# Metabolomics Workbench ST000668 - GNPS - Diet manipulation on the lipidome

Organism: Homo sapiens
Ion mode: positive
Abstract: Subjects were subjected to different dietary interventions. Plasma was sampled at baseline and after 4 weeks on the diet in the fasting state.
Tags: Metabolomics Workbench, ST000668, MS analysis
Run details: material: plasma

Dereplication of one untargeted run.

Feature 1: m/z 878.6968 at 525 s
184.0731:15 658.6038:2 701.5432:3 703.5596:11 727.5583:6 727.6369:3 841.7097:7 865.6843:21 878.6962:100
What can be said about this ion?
Level 3: PC O-44:5 | C52H96NO7P | [M+H]+.
Annotated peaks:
184.0731 C5H15NO4P+
701.5432 C40H78O7P+
703.5596 C40H80O7P+
878.6962 precursor

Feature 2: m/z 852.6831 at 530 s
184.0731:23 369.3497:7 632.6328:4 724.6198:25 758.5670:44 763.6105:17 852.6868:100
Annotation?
Level 3: PC O-42:4 | C50H94NO7P | [M+H]+.
Annotated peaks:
184.0731 C5H15NO4P+
369.3497 C27H45+
632.6328 C42H82NO2+
763.6105 C50H84O3P+
852.6868 precursor

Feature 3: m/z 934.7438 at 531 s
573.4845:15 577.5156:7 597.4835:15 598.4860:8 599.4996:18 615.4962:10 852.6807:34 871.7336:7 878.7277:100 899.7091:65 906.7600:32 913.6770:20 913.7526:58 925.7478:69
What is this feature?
The ion is C57H101NNaO7+. This ion alone may not settle the call.
Annotated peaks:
597.4835 C37H66NaO4+
598.4860 C38H64NO4+

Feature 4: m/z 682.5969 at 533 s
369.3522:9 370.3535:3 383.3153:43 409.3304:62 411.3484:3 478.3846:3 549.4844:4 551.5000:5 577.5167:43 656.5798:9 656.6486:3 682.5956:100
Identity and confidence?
triacylglycerol; TG 38:1; C41H76O6; [M+NH4]+.
Annotated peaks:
369.3522 C27H45+
383.3153 C23H43O4+
409.3304 C25H45O4+
411.3484 C25H47O4+
549.4844 C35H65O4+
551.5000 C35H67O4+
577.5167 C37H69O4+
656.5798 C39H78NO6+
682.5956 precursor

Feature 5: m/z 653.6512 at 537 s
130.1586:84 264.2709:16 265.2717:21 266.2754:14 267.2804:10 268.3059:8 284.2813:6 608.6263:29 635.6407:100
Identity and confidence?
Formula C41H84N2O3 ([M+H]+), rings plus double bonds: 1. No structure assigned.
Annotated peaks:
130.1586 C8H20N+
267.2804 C17H35N2+
635.6407 C41H83N2O2+

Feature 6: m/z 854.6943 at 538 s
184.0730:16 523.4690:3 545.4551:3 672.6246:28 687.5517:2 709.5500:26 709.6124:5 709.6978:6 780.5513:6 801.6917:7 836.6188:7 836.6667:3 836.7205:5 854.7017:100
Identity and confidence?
[M+H]+ of PC O-42:3, C50H96NO7P (rule-based lipid annotation).
Annotated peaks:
184.0730 C5H15NO4P+
523.4690 C33H63O4+
545.4551 C35H61O4+
709.5500 C42H78O6P+
836.6667 C50H93O7P+•
854.7017 precursor

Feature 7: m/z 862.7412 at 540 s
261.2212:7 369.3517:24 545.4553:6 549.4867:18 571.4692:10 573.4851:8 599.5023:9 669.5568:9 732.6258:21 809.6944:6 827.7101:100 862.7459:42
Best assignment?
Ion C53H100NO7+, likely [M+NH4]+ of C53H96O7; structure open.
Annotated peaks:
261.2212 C18H29O+
369.3517 C27H45+
545.4553 C35H61O4+
549.4867 C35H65O4+
573.4851 C37H65O4+
732.6258 C46H84O6+•
827.7101 C53H95O6+
862.7459 precursor

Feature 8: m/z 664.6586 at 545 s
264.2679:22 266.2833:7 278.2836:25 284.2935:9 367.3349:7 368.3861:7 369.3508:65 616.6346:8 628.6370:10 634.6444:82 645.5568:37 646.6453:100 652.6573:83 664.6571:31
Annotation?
Ion C43H86NO3+, likely [M+H]+ of C43H85NO3; structure open. Likely class: Sphingolipids.
Annotated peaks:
264.2679 C18H34N+
266.2833 C18H36N+
278.2836 C19H36N+
284.2935 C18H38NO+
628.6370 C43H82NO+
646.6453 C43H84NO2+
664.6571 precursor
